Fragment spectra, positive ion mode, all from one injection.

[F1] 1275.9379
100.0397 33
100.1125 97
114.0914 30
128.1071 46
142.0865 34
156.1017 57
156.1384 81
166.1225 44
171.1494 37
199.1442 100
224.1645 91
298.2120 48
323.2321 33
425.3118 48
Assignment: Ion formula C66H123N12O12+; adduct and structure open. Retention time: 11.2 min.
Fragment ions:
- m/z 100.0397 C4H6NO2+
- m/z 100.1125 C6H14N+
- m/z 114.0914 C6H12NO+
- m/z 128.1071 C7H14NO+
- m/z 142.0865 C7H12NO2+
- m/z 156.1017 C8H14NO2+
- m/z 156.1384 C9H18NO+
- m/z 166.1225 C10H16NO+
- m/z 171.1494 C9H19N2O+
- m/z 199.1442 C10H19N2O2+
- m/z 224.1645 C13H22NO2+
- m/z 323.2321 C16H29N5O2+•

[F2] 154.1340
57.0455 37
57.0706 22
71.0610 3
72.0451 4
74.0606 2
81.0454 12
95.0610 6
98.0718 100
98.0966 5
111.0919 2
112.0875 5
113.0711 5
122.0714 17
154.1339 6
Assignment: Ion C8H16N3+, likely [M+H]+ of C8H15N3; structure open. Retention time: 11.2 min.
Fragment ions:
- m/z 57.0455 C2H5N2+ (C6H11N lost)
- m/z 57.0706 C4H9+ (C4H7N3 lost)
- m/z 81.0454 C4H5N2+ (C4H11N lost)
- m/z 95.0610 C5H7N2+ (C3H9N lost)
- m/z 98.0718 C4H8N3+ (C4H8 lost)
- m/z 98.0966 C6H12N+ (C2H4N2 lost)
- m/z 112.0875 C5H10N3+ (C3H6 lost)
- m/z 154.1339 C8H16N3+ (precursor)

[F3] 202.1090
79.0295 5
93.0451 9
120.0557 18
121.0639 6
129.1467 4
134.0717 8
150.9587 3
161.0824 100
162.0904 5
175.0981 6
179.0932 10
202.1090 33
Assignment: Ion formula C10H12N5+; adduct and structure open. Retention time: 11.3 min.
Fragment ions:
- m/z 79.0295 C4H3N2+ (C6H9N3 lost)
- m/z 93.0451 C5H5N2+ (C5H7N3 lost)
- m/z 120.0557 C6H6N3+ (C4H6N2 lost)
- m/z 134.0717 C7H8N3+ (C3H4N2 lost)
- m/z 161.0824 C8H9N4+ (C2H3N lost)
- m/z 175.0981 C9H11N4+ (HCN lost)
- m/z 202.1090 C10H12N5+ (precursor)

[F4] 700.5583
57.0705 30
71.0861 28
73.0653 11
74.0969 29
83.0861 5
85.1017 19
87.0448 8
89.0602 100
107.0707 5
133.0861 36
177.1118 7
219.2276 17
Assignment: Ion formula C36H78NO11+; adduct and structure open. Retention time: 11.3 min.
Fragment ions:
- m/z 57.0705 C4H9+
- m/z 71.0861 C5H11+
- m/z 73.0653 C4H9O+
- m/z 83.0861 C6H11+
- m/z 85.1017 C6H13+
- m/z 87.0448 C4H7O2+
- m/z 89.0602 C4H9O2+
- m/z 107.0707 C4H11O3+
- m/z 133.0861 C6H13O3+
- m/z 177.1118 C8H17O4+

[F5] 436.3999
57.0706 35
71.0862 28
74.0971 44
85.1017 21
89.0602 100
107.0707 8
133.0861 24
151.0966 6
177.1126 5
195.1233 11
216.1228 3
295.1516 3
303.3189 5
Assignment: Ion formula C24H54NO5+; adduct and structure open. Retention time: 11.4 min.
Fragment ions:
- m/z 57.0706 C4H9+
- m/z 71.0862 C5H11+
- m/z 85.1017 C6H13+
- m/z 107.0707 C4H11O3+
- m/z 151.0966 C6H15O4+
- m/z 195.1233 C8H19O5+

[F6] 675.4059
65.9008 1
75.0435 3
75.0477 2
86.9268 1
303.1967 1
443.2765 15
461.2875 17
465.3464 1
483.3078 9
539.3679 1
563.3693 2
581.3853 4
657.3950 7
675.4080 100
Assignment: Ion C36H60NaO10+, likely [M+Na]+ of C36H60O10; structure open. Retention time: 11.5 min.
Chance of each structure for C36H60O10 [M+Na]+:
- CCC1(C2OC(C3OC(C)(O)C(C)CC3C)CC2C)C=CC(C2(C)CCC3(CC(O)C(C)C(C(C)C(OC)C(C)C(=O)O)O3)O2)O1 (in silico) (0.15)
- CCC12CCC(O1)C1(C)CCC3(CC(O)C(C)C(O3)C(C)C(OC)C(C)C(=O)OCC3(O)OC(C(C)CC3C)C3CC(C)C2O3)O1 (0.08)
- none of these (0.77)
Fragment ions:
- m/z 75.0435 C3H7O2+
- m/z 303.1967 C19H27O3+
- m/z 443.2765 C25H40NaO5+
- m/z 461.2875 C25H42NaO6+
- m/z 483.3078 C28H44NaO5+ (C8H16O5 lost)
- m/z 581.3853 C36H53O6+ (H7NaO4 lost)
- m/z 675.4080 C36H60NaO10+ (precursor)

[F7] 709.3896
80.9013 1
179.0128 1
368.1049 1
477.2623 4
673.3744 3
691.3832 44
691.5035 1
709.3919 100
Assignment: Ion C39H58NaO10+, likely [M+Na]+ of C39H58O10; structure open. Retention time: 11.5 min.
Fragment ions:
- m/z 477.2623 C28H38NaO5+
- m/z 691.3832 C39H56NaO9+ (H2O lost)
- m/z 709.3919 C39H58NaO10+ (precursor)

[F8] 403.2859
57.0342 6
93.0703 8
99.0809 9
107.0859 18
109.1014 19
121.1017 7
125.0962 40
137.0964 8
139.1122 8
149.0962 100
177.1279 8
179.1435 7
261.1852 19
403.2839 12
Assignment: Ion formula C25H39O4+; adduct and structure open. Retention time: 11.5 min.
Fragment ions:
- m/z 57.0342 C3H5O+
- m/z 93.0703 C7H9+
- m/z 99.0809 C6H11O+
- m/z 107.0859 C8H11+
- m/z 109.1014 C8H13+
- m/z 121.1017 C9H13+
- m/z 125.0962 C8H13O+
- m/z 137.0964 C9H13O+
- m/z 139.1122 C9H15O+
- m/z 149.0962 C10H13O+
- m/z 177.1279 C12H17O+
- m/z 179.1435 C12H19O+
- m/z 261.1852 C17H25O2+ (C8H14O2 lost)
- m/z 403.2839 C25H39O4+ (precursor)

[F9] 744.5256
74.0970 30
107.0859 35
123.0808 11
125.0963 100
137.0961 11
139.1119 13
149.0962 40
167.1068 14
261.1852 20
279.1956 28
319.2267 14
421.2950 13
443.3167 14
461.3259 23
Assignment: Ion formula C40H74NO11+; adduct and structure open. Retention time: 11.5 min.
Fragment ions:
- m/z 107.0859 C8H11+
- m/z 123.0808 C8H11O+
- m/z 125.0963 C8H13O+
- m/z 137.0961 C9H13O+
- m/z 139.1119 C9H15O+
- m/z 149.0962 C10H13O+
- m/z 167.1068 C10H15O2+
- m/z 261.1852 C17H25O2+
- m/z 279.1956 C17H27O3+
- m/z 319.2267 C20H31O3+
- m/z 421.2950 C25H41O5+

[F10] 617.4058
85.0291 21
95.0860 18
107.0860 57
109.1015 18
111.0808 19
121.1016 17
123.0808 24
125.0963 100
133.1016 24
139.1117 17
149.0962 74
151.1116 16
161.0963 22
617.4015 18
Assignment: Tentative composition C36H57O8+. Retention time: 11.5 min.
Fragment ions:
- m/z 85.0291 C4H5O2+
- m/z 95.0860 C7H11+
- m/z 107.0860 C8H11+
- m/z 109.1015 C8H13+
- m/z 111.0808 C7H11O+
- m/z 121.1016 C9H13+
- m/z 123.0808 C8H11O+
- m/z 125.0963 C8H13O+
- m/z 133.1016 C10H13+
- m/z 139.1117 C9H15O+
- m/z 149.0962 C10H13O+
- m/z 151.1116 C10H15O+
- m/z 161.0963 C11H13O+
- m/z 617.4015 C36H57O8+ (precursor)

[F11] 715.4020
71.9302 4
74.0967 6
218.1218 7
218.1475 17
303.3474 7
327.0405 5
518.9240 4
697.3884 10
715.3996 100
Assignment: No confident match or formula. Retention time: 11.7 min.

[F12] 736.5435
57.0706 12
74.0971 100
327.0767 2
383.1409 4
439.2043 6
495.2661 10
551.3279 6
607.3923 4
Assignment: No annotation. Retention time: 11.8 min.

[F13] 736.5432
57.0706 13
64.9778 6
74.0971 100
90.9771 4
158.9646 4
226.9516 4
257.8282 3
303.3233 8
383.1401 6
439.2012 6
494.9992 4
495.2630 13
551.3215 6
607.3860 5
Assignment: Unknown. Retention time: 11.9 min.

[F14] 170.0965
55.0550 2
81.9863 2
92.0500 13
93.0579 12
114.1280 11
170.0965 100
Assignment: Ion formula C12H12N+; adduct and structure open. Likely class: Benzene and substituted derivatives. Retention time: 12.0 min.
Fragment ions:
- m/z 55.0550 C4H7+ (C8H5N lost)
- m/z 92.0500 C6H6N+ (C6H6 lost)
- m/z 93.0579 C6H7N+•
- m/z 170.0965 C12H12N+ (precursor)

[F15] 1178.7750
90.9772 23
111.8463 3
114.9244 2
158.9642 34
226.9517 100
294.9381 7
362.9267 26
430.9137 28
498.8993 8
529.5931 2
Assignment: Not annotated. Retention time: 12.0 min.

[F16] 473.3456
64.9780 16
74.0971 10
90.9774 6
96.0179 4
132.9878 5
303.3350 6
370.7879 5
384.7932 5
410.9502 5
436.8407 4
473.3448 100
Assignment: Not annotated. Retention time: 12.0 min.

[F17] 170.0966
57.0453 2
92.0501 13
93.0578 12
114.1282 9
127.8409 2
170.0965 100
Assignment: Ion formula C12H12N+; adduct and structure open. Retention time: 12.5 min.
Fragment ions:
- m/z 92.0501 C6H6N+ (C6H6 lost)
- m/z 93.0578 C6H7N+•
- m/z 170.0965 C12H12N+ (precursor)

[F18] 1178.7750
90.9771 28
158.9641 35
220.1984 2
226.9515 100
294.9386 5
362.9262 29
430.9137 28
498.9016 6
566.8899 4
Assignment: Unknown. Retention time: 12.7 min.

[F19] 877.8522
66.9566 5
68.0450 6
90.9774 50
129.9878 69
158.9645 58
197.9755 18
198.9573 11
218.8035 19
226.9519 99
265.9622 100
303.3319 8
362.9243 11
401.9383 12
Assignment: No confident match or formula. Retention time: 13.1 min.

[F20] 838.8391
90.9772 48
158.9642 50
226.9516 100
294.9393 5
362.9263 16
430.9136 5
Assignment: No annotation. Retention time: 13.1 min.

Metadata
MS platform: Q Exactive HF
Preparation in this study: Natural product mixture at 5 ug/mL; Q Exactive HF; acquisition modes DDA, DIA (SWATH-like) and AIF.
Sample metadata: dose: 5 ug/mL; method: data-dependent acquisition (DDA), Q Exactive HF; material: mixture of natural product standards; run type: standard
Study: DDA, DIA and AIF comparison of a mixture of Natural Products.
Tags: DDA MS/MS, DIA, AIF, Natural Products
